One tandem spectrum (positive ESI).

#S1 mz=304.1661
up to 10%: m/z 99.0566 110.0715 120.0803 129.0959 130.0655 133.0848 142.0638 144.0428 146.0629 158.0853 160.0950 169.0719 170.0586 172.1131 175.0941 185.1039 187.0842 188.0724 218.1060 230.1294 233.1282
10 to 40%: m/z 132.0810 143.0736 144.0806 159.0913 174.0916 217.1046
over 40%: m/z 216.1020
Likely formula C16H21N3O3 ([M+H]+, ion C16H22N3O3+). Estimated probability 0.95. Eluted at 4.0 min.
Possible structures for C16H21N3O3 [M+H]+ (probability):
CCOC(=O)C(Cc1c[nH]c2ccccc12)NC(=O)C(C)N 36%
none of these 64%
Fragment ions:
233.1282 C13H17N2O2+
216.1020 C13H14NO2+
174.0916 C11H12NO+
172.1131 C12H14N+
159.0913 C10H11N2+
144.0806 C10H10N+
143.0736 C10H9N+•
132.0810 C9H10N+
130.0655 C9H8N+

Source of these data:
Source given for the study: food metagenome
Acquired on: maXis
Study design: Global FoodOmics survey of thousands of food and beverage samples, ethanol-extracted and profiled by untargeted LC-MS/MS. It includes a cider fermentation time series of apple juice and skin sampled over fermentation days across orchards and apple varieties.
Material: food
Method: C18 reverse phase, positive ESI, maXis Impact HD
Extract: ethanol-water
Dataset: GFOP - Food - Plate1-26;28
Accession: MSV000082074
